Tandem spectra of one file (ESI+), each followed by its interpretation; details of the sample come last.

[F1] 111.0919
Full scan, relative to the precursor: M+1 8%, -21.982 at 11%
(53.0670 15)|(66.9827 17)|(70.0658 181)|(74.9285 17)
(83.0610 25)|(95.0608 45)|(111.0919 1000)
Composition C6H11N2+; not identified further. Eluted at 1144 s. Collision energy 35.
Peak assignments: 70.0658 C4H8N+ loss of C2H3N; 83.0610 C4H7N2+ loss of C2H4; 95.0608 C5H7N2+ loss of CH4; 111.0919 C6H11N2+ precursor

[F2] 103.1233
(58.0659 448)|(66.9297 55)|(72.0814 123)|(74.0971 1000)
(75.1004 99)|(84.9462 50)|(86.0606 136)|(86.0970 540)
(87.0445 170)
Likely formula C5H14N2 ([M+H]+, ion C5H15N2+). Eluted at 1143 s. Collision energy 35.
Possible structures for C5H14N2 [M+H]+ (probability): Dimethylaminopropylamine, CN(C)CCCN, p=0.18; N',N'-diethylmethanediamine, CCN(CC)CN, p=0.07; not listed, p=0.75
Peak assignments: 58.0659 C3H8N+ loss of C2H7N; 72.0814 C4H10N+ loss of CH5N; 74.0971 C4H12N+ loss of CH3N; 86.0970 C5H12N+ loss of NH3

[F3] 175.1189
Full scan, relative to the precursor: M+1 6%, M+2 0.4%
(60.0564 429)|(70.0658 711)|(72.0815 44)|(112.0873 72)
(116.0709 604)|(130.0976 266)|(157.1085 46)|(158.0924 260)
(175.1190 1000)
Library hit: Arginine; C6H14N4O2; [M+H]+; N=C(N)NCCCC(N)C(=O)O. Eluted at 1145 s. Collision energy 35.
Peak assignments: 70.0658 C4H8N+; 72.0815 C4H10N+; 112.0873 C5H10N3+ loss of CH5NO2; 116.0709 C5H10NO2+ from *CCCC(N)C(=O)O; 130.0976 C5H12N3O+ loss of CH3NO; 157.1085 C6H13N4O+ loss of H2O; 158.0924 C6H12N3O2+ loss of NH3; 175.1190 C6H15N4O2+ precursor

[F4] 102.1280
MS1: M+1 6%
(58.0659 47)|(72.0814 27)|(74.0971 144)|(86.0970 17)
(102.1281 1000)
Likely formula C6H15N ([M+H]+, ion C6H16N+). Eluted at 1144 s. Collision energy 35.
Possible structures for C6H15N [M+H]+ (probability): Triethylamine, CCN(CC)CC, p=0.45; not listed, p=0.55
Peak assignments: 58.0659 C3H8N+ loss of C3H8; 72.0814 C4H10N+ loss of C2H6; 74.0971 C4H12N+ loss of C2H4; 86.0970 C5H12N+ loss of CH4; 102.1281 C6H16N+ precursor

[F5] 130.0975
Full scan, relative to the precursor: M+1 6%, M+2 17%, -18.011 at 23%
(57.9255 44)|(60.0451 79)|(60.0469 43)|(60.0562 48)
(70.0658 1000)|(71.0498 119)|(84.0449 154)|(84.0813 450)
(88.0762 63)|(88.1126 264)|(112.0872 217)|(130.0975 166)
Composition C5H12N3O+; not identified further. May be an in-source fragment. Eluted at 1144 s. Collision energy 35.
Peak assignments: 60.0451 C2H6NO+ loss of C3H6N2; 70.0658 C4H8N+ loss of CH4N2O; 71.0498 C4H7O+ loss of CH5N3; 84.0449 C4H6NO+ loss of CH6N2; 88.0762 C4H10NO+ loss of CH2N2; 112.0872 C5H10N3+ loss of H2O; 130.0975 C5H12N3O+ precursor

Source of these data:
Species: Bacteroides fragilis
Acquired on: Thermo Q-Exactive HF
This injection: material: microbial cells; strain: ATCC 25285; treatment: 13C-labelled inulin tracer; method: HILIC-HRMS; time: 24 h; sample source: Bacteroides fragilis cells
Dataset: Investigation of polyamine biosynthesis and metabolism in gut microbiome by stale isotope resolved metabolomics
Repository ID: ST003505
